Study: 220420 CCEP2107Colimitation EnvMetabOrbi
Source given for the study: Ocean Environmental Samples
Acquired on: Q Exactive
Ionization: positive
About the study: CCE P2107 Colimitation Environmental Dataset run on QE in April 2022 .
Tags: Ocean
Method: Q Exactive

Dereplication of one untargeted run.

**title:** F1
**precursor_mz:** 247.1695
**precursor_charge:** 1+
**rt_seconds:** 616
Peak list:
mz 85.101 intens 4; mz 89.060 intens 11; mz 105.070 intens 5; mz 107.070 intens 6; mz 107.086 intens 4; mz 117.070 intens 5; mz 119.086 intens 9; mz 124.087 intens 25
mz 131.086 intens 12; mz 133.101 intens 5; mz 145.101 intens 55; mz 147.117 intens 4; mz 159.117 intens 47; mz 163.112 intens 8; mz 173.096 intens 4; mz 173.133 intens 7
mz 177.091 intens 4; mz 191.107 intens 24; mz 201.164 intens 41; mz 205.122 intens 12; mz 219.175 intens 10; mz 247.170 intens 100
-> Ion formula C16H23O2+; adduct and structure open. (p = 1.00).
Peak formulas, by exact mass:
85.101: C6H13+
105.070: C8H9+
107.086: C8H11+
117.070: C9H9+
119.086: C9H11+
131.086: C10H11+
133.101: C10H13+
145.101: C11H13+
147.117: C11H15+
159.117: C12H15+ loss of C4H8O2
163.112: C11H15O+ loss of C5H8O
173.096: C12H13O+ loss of C4H10O
173.133: C13H17+ loss of C3H6O2
177.091: C11H13O2+ loss of C5H10
191.107: C12H15O2+ loss of C4H8
201.164: C15H21+ loss of CH2O2
205.122: C13H17O2+ loss of C3H6
219.175: C15H23O+ loss of CO
247.170: C16H23O2+ (precursor)

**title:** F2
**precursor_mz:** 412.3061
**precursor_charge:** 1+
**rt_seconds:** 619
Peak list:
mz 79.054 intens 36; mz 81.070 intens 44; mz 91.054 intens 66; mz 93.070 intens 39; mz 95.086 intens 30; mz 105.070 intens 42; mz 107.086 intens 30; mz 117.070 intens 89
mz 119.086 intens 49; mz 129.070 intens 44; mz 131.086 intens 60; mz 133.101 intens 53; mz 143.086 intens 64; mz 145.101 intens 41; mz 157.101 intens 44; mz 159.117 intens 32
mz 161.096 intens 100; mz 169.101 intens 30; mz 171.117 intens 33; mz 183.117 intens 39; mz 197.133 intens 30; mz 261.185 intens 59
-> Ion C23H42NO5+, likely [M+NH4]+ of C23H38O5; structure open. (p = 0.93).
Peak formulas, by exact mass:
79.054: C6H7+
81.070: C6H9+
91.054: C7H7+
93.070: C7H9+
95.086: C7H11+
105.070: C8H9+
107.086: C8H11+
117.070: C9H9+
119.086: C9H11+
129.070: C10H9+
131.086: C10H11+
133.101: C10H13+
143.086: C11H11+
145.101: C11H13+
157.101: C12H13+
159.117: C12H15+
161.096: C11H13O+
169.101: C13H13+
171.117: C13H15+
183.117: C14H15+
197.133: C15H17+

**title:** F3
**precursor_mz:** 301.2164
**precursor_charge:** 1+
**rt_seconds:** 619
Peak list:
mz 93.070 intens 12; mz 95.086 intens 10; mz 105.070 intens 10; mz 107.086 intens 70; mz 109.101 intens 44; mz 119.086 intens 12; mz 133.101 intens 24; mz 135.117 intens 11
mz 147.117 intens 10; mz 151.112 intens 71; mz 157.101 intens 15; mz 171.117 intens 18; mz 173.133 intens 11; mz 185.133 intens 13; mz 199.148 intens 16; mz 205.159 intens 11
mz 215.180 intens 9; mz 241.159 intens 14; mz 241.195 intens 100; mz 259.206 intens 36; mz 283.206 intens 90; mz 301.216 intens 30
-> Ion formula C20H29O2+; adduct and structure open. (p = 1.00).
Peak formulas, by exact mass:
93.070: C7H9+
95.086: C7H11+
105.070: C8H9+
107.086: C8H11+
109.101: C8H13+
119.086: C9H11+
133.101: C10H13+
135.117: C10H15+
147.117: C11H15+
151.112: C10H15O+
157.101: C12H13+
171.117: C13H15+
173.133: C13H17+
185.133: C14H17+
199.148: C15H19+
205.159: C14H21O+ loss of C6H8O
215.180: C16H23+ loss of C4H6O2
241.159: C17H21O+ loss of C3H8O
241.195: C18H25+ loss of C2H4O2
259.206: C18H27O+ loss of C2H2O
283.206: C20H27O+ loss of H2O
301.216: C20H29O2+ (precursor)

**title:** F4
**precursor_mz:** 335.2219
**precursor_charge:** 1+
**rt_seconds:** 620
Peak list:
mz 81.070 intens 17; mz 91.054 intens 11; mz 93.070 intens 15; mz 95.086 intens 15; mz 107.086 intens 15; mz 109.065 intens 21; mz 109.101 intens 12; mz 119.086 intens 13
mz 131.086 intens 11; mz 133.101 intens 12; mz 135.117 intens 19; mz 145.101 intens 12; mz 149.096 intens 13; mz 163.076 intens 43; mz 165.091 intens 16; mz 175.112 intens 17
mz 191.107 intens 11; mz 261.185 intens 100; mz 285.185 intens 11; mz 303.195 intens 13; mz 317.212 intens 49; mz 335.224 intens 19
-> Ion formula C20H31O4+; adduct and structure open. (p = 1.00).
Peak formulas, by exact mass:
81.070: C6H9+
91.054: C7H7+
93.070: C7H9+
95.086: C7H11+
107.086: C8H11+
109.065: C7H9O+
109.101: C8H13+
119.086: C9H11+
131.086: C10H11+
133.101: C10H13+
135.117: C10H15+
145.101: C11H13+
149.096: C10H13O+
163.076: C10H11O2+
165.091: C10H13O2+
175.112: C12H15O+
191.107: C12H15O2+
261.185: C17H25O2+ loss of C3H6O2
285.185: C19H25O2+ loss of CH6O2
303.195: C19H27O3+ loss of CH4O
317.212: C20H29O3+ loss of H2O
335.224: C20H31O4+ (precursor)

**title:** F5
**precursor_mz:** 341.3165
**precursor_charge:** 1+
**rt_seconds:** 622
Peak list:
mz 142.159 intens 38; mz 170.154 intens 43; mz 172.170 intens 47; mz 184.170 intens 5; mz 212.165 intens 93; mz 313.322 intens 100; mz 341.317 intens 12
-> Ion C20H41N2O2+, likely [M+H]+ of C20H40N2O2; structure open. (p = 0.99).
Peak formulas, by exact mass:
142.159: C9H20N+
170.154: C10H20NO+
172.170: C10H22NO+
184.170: C11H22NO+
212.165: C12H22NO2+
313.322: C19H41N2O+ loss of CO
341.317: C20H41N2O2+ (precursor)

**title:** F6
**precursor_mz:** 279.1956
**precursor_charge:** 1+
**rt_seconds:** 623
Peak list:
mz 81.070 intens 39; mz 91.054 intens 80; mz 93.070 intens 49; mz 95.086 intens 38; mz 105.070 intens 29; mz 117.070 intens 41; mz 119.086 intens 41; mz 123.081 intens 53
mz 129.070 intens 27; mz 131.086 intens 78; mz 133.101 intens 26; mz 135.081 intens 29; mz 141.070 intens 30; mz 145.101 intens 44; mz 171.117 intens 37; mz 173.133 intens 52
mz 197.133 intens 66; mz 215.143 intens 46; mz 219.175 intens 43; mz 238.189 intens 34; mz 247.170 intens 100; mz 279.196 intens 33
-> Ion formula C17H27O3+; adduct and structure open. (p = 0.99).
Peak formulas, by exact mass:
81.070: C6H9+
91.054: C7H7+
93.070: C7H9+
95.086: C7H11+
105.070: C8H9+
117.070: C9H9+
119.086: C9H11+
123.081: C8H11O+
129.070: C10H9+
131.086: C10H11+
133.101: C10H13+
135.081: C9H11O+
141.070: C11H9+
145.101: C11H13+
173.133: C13H17+
197.133: C15H17+ loss of C2H10O3
215.143: C15H19O+ loss of C2H8O2
219.175: C15H23O+ loss of C2H4O2
247.170: C16H23O2+ loss of CH4O
279.196: C17H27O3+ (precursor)

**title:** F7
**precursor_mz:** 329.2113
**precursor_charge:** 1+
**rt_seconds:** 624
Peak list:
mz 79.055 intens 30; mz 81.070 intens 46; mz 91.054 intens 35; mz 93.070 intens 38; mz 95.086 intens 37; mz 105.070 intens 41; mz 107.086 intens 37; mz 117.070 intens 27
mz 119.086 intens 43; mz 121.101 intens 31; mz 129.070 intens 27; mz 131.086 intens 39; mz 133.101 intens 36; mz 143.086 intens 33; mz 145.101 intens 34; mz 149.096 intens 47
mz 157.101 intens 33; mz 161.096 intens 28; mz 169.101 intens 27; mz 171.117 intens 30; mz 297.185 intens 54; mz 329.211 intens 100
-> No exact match. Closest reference: 4-Androsten-11beta-ol-3,17-dione, CC12CC(O)C3C(CCC4=CC(=O)CCC43C)C1CCC2=O ([M+H]+ 303.1955), shifted by +26.0157 (+C2H2). Ion C21H29O3+, neutral C21H28O3. Treat the relationship as a lead only.
Peak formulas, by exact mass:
79.055: C6H7+
81.070: C6H9+
91.054: C7H7+
93.070: C7H9+
95.086: C7H11+
105.070: C8H9+
107.086: C8H11+
117.070: C9H9+
119.086: C9H11+
121.101: C9H13+
129.070: C10H9+
131.086: C10H11+
133.101: C10H13+
143.086: C11H11+
145.101: C11H13+
149.096: C10H13O+
157.101: C12H13+
161.096: C11H13O+
169.101: C13H13+
171.117: C13H15+
329.211: C21H29O3+ (precursor)

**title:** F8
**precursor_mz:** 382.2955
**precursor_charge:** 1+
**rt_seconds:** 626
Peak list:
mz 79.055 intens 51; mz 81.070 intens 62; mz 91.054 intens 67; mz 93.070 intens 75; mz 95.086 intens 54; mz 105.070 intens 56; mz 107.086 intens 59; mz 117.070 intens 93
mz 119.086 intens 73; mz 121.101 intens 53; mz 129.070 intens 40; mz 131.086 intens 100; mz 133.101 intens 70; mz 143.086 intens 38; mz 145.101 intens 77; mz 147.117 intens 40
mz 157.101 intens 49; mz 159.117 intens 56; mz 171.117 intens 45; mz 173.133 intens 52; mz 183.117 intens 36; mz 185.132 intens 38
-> Ion formula C22H40NO4+; adduct and structure open. (p = 0.98).
Peak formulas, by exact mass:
79.055: C6H7+
81.070: C6H9+
91.054: C7H7+
93.070: C7H9+
95.086: C7H11+
105.070: C8H9+
107.086: C8H11+
117.070: C9H9+
119.086: C9H11+
121.101: C9H13+
129.070: C10H9+
131.086: C10H11+
133.101: C10H13+
143.086: C11H11+
145.101: C11H13+
147.117: C11H15+
157.101: C12H13+
159.117: C12H15+
171.117: C13H15+
173.133: C13H17+
183.117: C14H15+
185.132: C14H17+

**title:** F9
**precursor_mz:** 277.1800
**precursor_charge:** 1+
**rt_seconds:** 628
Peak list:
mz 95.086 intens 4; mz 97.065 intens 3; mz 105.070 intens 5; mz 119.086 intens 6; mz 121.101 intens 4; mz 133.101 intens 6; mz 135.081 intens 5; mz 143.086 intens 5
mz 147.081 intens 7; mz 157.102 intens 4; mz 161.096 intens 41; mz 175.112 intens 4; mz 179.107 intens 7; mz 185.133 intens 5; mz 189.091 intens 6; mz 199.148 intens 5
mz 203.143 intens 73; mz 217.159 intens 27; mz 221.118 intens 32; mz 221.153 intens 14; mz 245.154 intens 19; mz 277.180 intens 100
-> Ion formula C17H25O3+; adduct and structure open. (p = 1.00).
Peak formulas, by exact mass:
95.086: C7H11+
97.065: C6H9O+
105.070: C8H9+
119.086: C9H11+
121.101: C9H13+
133.101: C10H13+
135.081: C9H11O+
143.086: C11H11+
147.081: C10H11O+
157.102: C12H13+
161.096: C11H13O+
175.112: C12H15O+
179.107: C11H15O2+ loss of C6H10O
185.133: C14H17+ loss of C3H8O3
189.091: C12H13O2+ loss of C5H12O
199.148: C15H19+ loss of C2H6O3
203.143: C14H19O+ loss of C3H6O2
217.159: C15H21O+ loss of C2H4O2
221.118: C13H17O3+ loss of C4H8
245.154: C16H21O2+ loss of CH4O
277.180: C17H25O3+ (precursor)

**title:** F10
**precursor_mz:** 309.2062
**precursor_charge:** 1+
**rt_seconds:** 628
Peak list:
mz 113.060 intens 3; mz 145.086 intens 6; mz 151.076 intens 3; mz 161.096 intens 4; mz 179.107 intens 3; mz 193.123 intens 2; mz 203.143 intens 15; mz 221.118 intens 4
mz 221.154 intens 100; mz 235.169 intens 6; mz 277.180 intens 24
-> Ion formula C18H29O4+; adduct and structure open. (p = 0.98).
Peak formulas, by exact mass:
145.086: C7H13O3+
203.143: C14H19O+
221.154: C14H21O2+ loss of C4H8O2
235.169: C15H23O2+ loss of C3H6O2
277.180: C17H25O3+ loss of CH4O

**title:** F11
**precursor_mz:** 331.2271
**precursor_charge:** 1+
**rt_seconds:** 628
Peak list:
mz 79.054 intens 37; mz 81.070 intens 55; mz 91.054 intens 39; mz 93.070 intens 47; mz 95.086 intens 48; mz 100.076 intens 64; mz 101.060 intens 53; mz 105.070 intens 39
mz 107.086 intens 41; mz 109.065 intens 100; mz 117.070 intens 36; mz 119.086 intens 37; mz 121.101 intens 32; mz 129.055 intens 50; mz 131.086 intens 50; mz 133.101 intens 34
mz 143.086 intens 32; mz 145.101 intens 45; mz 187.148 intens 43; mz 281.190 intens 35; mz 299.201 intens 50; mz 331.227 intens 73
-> Ion formula C21H31O3+; adduct and structure open. (p = 1.00).
Peak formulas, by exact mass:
79.054: C6H7+
81.070: C6H9+
91.054: C7H7+
93.070: C7H9+
95.086: C7H11+
101.060: C5H9O2+
105.070: C8H9+
107.086: C8H11+
109.065: C7H9O+
117.070: C9H9+
119.086: C9H11+
121.101: C9H13+
129.055: C6H9O3+
131.086: C10H11+
133.101: C10H13+
143.086: C11H11+
145.101: C11H13+
187.148: C14H19+
281.190: C20H25O+ loss of CH6O2
299.201: C20H27O2+ loss of CH4O
331.227: C21H31O3+ (precursor)

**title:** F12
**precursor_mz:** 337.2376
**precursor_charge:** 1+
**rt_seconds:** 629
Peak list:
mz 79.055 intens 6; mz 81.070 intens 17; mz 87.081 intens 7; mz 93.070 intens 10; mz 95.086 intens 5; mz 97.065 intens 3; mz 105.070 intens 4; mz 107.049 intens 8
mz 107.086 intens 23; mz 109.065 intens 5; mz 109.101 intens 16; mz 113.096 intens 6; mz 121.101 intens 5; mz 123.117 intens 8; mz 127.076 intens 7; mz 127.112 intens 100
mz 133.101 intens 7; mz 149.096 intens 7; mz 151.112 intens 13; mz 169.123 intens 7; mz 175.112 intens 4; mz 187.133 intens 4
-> Ion formula C20H33O4+; adduct and structure open. (p = 0.99).
Peak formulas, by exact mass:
79.055: C6H7+
81.070: C6H9+
87.081: C5H11O+
93.070: C7H9+
95.086: C7H11+
107.049: C7H7O+
107.086: C8H11+
109.065: C7H9O+
109.101: C8H13+
113.096: C7H13O+
121.101: C9H13+
123.117: C9H15+
127.076: C7H11O2+
127.112: C8H15O+
133.101: C10H13+
149.096: C10H13O+
151.112: C10H15O+
169.123: C10H17O2+
175.112: C12H15O+

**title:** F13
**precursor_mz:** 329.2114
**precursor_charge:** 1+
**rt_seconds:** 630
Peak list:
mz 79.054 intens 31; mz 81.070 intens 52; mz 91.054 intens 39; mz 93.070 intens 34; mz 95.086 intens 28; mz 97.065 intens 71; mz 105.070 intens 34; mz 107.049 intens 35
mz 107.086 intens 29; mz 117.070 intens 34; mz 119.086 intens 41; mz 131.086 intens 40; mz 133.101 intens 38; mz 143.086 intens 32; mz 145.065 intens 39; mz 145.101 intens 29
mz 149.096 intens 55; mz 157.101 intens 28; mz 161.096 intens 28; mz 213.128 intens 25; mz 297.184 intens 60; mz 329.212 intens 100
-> Ion formula C21H29O3+; adduct and structure open. (p = 1.00).
Peak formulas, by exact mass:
79.054: C6H7+
81.070: C6H9+
91.054: C7H7+
93.070: C7H9+
95.086: C7H11+
97.065: C6H9O+
105.070: C8H9+
107.049: C7H7O+
107.086: C8H11+
117.070: C9H9+
119.086: C9H11+
131.086: C10H11+
133.101: C10H13+
143.086: C11H11+
145.065: C10H9O+
145.101: C11H13+
149.096: C10H13O+
157.101: C12H13+
161.096: C11H13O+
213.128: C15H17O+
297.184: C20H25O2+ loss of CH4O
329.212: C21H29O3+ (precursor)

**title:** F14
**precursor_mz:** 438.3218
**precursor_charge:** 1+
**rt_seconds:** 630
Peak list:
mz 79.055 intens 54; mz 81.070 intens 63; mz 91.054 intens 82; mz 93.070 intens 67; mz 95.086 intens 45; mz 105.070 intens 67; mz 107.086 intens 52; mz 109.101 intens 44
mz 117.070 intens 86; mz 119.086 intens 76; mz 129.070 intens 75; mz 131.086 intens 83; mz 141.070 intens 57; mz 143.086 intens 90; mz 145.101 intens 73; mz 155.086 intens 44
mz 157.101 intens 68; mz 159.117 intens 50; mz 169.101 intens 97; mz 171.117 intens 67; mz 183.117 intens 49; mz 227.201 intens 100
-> Ion formula C25H44NO5+; adduct and structure open. (p = 0.99).
Peak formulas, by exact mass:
79.055: C6H7+
81.070: C6H9+
91.054: C7H7+
93.070: C7H9+
95.086: C7H11+
105.070: C8H9+
107.086: C8H11+
109.101: C8H13+
117.070: C9H9+
119.086: C9H11+
129.070: C10H9+
131.086: C10H11+
141.070: C11H9+
143.086: C11H11+
145.101: C11H13+
155.086: C12H11+
157.101: C12H13+
159.117: C12H15+
169.101: C13H13+
171.117: C13H15+
183.117: C14H15+
227.201: C14H27O2+

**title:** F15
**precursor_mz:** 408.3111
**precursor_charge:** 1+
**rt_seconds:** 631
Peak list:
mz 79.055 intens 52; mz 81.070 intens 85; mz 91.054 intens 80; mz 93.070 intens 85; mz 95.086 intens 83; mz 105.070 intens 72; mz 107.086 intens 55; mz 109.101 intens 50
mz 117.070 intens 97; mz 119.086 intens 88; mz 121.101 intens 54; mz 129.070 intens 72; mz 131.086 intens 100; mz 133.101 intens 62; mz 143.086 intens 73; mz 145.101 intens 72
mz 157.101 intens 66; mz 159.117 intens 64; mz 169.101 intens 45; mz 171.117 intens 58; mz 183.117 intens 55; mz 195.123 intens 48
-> Ion C24H42NO4+, likely [M+NH4]+ of C24H38O4; structure open. (p = 0.92).
Peak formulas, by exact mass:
79.055: C6H7+
81.070: C6H9+
91.054: C7H7+
93.070: C7H9+
95.086: C7H11+
105.070: C8H9+
107.086: C8H11+
109.101: C8H13+
117.070: C9H9+
119.086: C9H11+
121.101: C9H13+
129.070: C10H9+
131.086: C10H11+
133.101: C10H13+
143.086: C11H11+
145.101: C11H13+
157.101: C12H13+
159.117: C12H15+
169.101: C13H13+
171.117: C13H15+
183.117: C14H15+

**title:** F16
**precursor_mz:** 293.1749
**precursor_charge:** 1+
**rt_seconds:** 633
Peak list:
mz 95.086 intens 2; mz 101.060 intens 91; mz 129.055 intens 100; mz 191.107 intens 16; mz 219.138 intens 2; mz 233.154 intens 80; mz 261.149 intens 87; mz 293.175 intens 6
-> Ion C17H25O4+, likely [M+H]+ of C17H24O4; structure open. (p = 1.00).
Possible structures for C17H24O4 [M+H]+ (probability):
COC(=O)CCCC(=O)c1cc(C(C)C)c(OC)cc1C 11%
methyl 5-(4-ethoxy-2,3,6-trimethylphenyl)-5-oxopentanoate, CCOc1cc(C)c(C(=O)CCCC(=O)OC)c(C)c1C 6%
none of these 83%
Peak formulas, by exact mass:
101.060: C5H9O2+
129.055: C6H9O3+
191.107: C12H15O2+
233.154: C15H21O2+ loss of C2H4O2
261.149: C16H21O3+ loss of CH4O
293.175: C17H25O4+ (precursor)

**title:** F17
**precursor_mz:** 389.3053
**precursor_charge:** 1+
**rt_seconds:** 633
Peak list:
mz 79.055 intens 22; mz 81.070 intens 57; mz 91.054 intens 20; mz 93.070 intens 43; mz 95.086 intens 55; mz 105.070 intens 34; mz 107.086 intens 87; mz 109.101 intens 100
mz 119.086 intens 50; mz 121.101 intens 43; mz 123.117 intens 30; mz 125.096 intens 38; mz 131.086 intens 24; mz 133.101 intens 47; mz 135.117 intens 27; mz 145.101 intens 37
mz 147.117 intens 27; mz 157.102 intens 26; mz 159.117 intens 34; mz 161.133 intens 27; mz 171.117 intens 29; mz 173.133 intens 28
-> Ion formula C25H41O3+; adduct and structure open. (p = 1.00).
Peak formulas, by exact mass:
79.055: C6H7+
81.070: C6H9+
91.054: C7H7+
93.070: C7H9+
95.086: C7H11+
105.070: C8H9+
107.086: C8H11+
109.101: C8H13+
119.086: C9H11+
121.101: C9H13+
123.117: C9H15+
125.096: C8H13O+
131.086: C10H11+
133.101: C10H13+
135.117: C10H15+
145.101: C11H13+
147.117: C11H15+
157.102: C12H13+
159.117: C12H15+
161.133: C12H17+
171.117: C13H15+
173.133: C13H17+

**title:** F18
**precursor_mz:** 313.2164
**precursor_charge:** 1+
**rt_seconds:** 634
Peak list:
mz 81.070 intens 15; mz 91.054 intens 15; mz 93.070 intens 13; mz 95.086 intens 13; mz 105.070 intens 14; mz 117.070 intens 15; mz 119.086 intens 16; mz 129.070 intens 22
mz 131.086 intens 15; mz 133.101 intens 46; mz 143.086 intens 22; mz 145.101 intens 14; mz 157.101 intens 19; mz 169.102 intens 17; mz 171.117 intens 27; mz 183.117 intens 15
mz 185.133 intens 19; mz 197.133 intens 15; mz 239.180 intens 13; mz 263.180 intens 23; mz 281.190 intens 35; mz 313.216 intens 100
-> Ion formula C21H29O2+; adduct and structure open. (p = 1.00).
Peak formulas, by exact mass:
81.070: C6H9+
91.054: C7H7+
93.070: C7H9+
95.086: C7H11+
105.070: C8H9+
117.070: C9H9+
119.086: C9H11+
129.070: C10H9+
131.086: C10H11+
133.101: C10H13+
143.086: C11H11+
145.101: C11H13+
157.101: C12H13+
169.102: C13H13+
171.117: C13H15+
183.117: C14H15+
185.133: C14H17+
197.133: C15H17+
239.180: C18H23+ loss of C3H6O2
263.180: C20H23+ loss of CH6O2
281.190: C20H25O+ loss of CH4O
313.216: C21H29O2+ (precursor)

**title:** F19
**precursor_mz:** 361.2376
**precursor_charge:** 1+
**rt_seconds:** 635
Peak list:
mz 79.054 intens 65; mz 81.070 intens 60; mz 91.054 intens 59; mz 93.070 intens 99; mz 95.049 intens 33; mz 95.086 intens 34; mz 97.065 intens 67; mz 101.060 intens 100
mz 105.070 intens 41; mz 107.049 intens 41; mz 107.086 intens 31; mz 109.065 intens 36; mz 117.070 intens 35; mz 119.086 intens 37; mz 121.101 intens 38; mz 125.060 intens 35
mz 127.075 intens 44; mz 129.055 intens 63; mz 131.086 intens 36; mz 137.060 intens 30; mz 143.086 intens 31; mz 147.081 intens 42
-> Ion formula C22H33O4+; adduct and structure open. (p = 1.00).
Peak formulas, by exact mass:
79.054: C6H7+
81.070: C6H9+
91.054: C7H7+
93.070: C7H9+
95.049: C6H7O+
95.086: C7H11+
97.065: C6H9O+
101.060: C5H9O2+
105.070: C8H9+
107.049: C7H7O+
107.086: C8H11+
109.065: C7H9O+
117.070: C9H9+
119.086: C9H11+
121.101: C9H13+
125.060: C7H9O2+
127.075: C7H11O2+
129.055: C6H9O3+
131.086: C10H11+
137.060: C8H9O2+
143.086: C11H11+
147.081: C10H11O+

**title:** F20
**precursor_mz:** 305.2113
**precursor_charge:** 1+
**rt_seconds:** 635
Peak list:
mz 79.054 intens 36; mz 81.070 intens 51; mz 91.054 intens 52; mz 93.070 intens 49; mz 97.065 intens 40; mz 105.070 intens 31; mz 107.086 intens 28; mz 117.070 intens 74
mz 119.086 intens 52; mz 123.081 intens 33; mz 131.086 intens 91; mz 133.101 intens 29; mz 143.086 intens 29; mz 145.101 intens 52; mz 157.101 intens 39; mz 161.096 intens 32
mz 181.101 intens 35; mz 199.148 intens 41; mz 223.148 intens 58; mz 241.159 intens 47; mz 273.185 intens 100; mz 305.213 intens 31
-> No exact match. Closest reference: 4-Androsten-11beta-ol-3,17-dione, CC12CC(O)C3C(CCC4=CC(=O)CCC43C)C1CCC2=O ([M+H]+ 303.1955), shifted by +2.0157 (+H2). So [M+H]+ of C19H28O3. Treat the relationship as a lead only.
Peak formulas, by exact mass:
79.054: C6H7+
81.070: C6H9+
91.054: C7H7+
93.070: C7H9+
97.065: C6H9O+
105.070: C8H9+
107.086: C8H11+
117.070: C9H9+
119.086: C9H11+
123.081: C8H11O+
131.086: C10H11+
133.101: C10H13+
143.086: C11H11+
145.101: C11H13+
157.101: C12H13+
161.096: C11H13O+
199.148: C15H19+
305.213: C19H29O3+ (precursor)

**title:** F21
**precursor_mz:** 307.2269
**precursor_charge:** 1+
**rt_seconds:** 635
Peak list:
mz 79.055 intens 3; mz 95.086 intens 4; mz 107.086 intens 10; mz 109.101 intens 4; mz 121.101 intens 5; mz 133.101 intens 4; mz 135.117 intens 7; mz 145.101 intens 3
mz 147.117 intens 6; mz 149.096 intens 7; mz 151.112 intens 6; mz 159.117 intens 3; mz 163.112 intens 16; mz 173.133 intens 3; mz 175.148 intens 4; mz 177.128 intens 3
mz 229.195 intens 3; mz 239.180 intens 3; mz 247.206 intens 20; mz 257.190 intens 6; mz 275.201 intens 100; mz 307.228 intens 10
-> Ion C19H31O3+, likely [M+H]+ of C19H30O3; structure open. (p = 0.92).
Peak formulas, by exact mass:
107.086: C8H11+
121.101: C9H13+
135.117: C10H15+
147.117: C11H15+
149.096: C10H13O+
151.112: C10H15O+
163.112: C11H15O+
175.148: C13H19+
247.206: C17H27O+ loss of C2H4O2
257.190: C18H25O+ loss of CH6O2
275.201: C18H27O2+ loss of CH4O
307.228: C19H31O3+ (precursor)

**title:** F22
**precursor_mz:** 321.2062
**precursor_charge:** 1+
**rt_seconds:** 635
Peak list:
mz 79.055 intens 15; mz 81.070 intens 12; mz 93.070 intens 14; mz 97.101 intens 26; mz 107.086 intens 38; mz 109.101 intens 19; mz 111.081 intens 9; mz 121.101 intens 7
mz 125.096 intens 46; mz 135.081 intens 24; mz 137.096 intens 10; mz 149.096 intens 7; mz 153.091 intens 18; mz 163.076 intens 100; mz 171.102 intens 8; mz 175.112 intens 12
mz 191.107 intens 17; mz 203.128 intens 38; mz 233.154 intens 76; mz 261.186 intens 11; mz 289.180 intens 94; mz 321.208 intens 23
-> Ion formula C19H29O4+; adduct and structure open. (p = 1.00).
Peak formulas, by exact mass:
79.055: C6H7+
81.070: C6H9+
93.070: C7H9+
97.101: C7H13+
107.086: C8H11+
109.101: C8H13+
111.081: C7H11O+
121.101: C9H13+
125.096: C8H13O+
135.081: C9H11O+
137.096: C9H13O+
149.096: C10H13O+
153.091: C9H13O2+
163.076: C10H11O2+
171.102: C9H15O3+
175.112: C12H15O+
191.107: C12H15O2+
203.128: C10H19O4+
233.154: C15H21O2+ loss of C4H8O2
261.186: C17H25O2+ loss of C2H4O2
289.180: C18H25O3+ loss of CH4O
321.208: C19H29O4+ (precursor)

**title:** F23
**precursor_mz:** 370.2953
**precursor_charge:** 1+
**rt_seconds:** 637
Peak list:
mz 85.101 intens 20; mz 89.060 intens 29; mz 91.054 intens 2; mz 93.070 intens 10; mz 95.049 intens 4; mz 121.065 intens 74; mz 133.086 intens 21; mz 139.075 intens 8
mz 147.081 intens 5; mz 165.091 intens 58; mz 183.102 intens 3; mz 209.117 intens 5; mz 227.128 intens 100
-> Ion C21H40NO4+, likely [M+NH4]+ of C21H36O4; structure open. Likely class: Phenol ethers. (p = 0.99).
Possible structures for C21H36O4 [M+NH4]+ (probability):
CCCCCCC(C)(C)c1ccc(OCCOCCOCCO)cc1 29%
none of these 71%
Peak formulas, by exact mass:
85.101: C6H13+
93.070: C7H9+
95.049: C6H7O+
121.065: C8H9O+
139.075: C8H11O2+
147.081: C10H11O+
165.091: C10H13O2+
227.128: C12H19O4+

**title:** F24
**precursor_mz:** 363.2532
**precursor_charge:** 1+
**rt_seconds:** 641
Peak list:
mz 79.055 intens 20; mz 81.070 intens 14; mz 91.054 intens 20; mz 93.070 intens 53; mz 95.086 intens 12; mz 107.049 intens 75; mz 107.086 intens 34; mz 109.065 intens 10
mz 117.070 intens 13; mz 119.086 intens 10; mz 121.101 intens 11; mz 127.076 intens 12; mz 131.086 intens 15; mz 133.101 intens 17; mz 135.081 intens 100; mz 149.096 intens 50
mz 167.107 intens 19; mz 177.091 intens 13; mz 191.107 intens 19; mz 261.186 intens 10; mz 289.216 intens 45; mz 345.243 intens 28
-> Ion formula C22H35O4+; adduct and structure open. (p = 1.00).
Peak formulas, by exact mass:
79.055: C6H7+
81.070: C6H9+
91.054: C7H7+
93.070: C7H9+
95.086: C7H11+
107.049: C7H7O+
107.086: C8H11+
109.065: C7H9O+
117.070: C9H9+
119.086: C9H11+
121.101: C9H13+
127.076: C7H11O2+
131.086: C10H11+
133.101: C10H13+
135.081: C9H11O+
149.096: C10H13O+
167.107: C10H15O2+
177.091: C11H13O2+
191.107: C12H15O2+
261.186: C17H25O2+
289.216: C19H29O2+ loss of C3H6O2
345.243: C22H33O3+ loss of H2O

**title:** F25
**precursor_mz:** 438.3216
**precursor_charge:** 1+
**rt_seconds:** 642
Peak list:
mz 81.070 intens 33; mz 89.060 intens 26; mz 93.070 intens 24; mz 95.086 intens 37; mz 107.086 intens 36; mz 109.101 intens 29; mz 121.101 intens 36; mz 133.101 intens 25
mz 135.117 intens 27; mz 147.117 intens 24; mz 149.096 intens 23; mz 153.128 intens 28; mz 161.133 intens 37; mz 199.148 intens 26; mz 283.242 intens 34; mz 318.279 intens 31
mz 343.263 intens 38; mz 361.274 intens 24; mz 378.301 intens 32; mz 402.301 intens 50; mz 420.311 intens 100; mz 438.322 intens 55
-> Ion formula C25H44NO5+; adduct and structure open. (p = 0.99).
Peak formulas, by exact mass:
81.070: C6H9+
93.070: C7H9+
95.086: C7H11+
107.086: C8H11+
109.101: C8H13+
121.101: C9H13+
133.101: C10H13+
135.117: C10H15+
147.117: C11H15+
149.096: C10H13O+
153.128: C10H17O+
161.133: C12H17+
199.148: C15H19+
318.279: C21H36NO+
343.263: C23H35O2+ loss of C2H9NO3
361.274: C23H37O3+ loss of C2H7NO2
378.301: C23H40NO3+ loss of C2H4O2
402.301: C25H40NO3+ loss of 2 H2O
420.311: C25H42NO4+ loss of H2O
438.322: C25H44NO5+ (precursor)
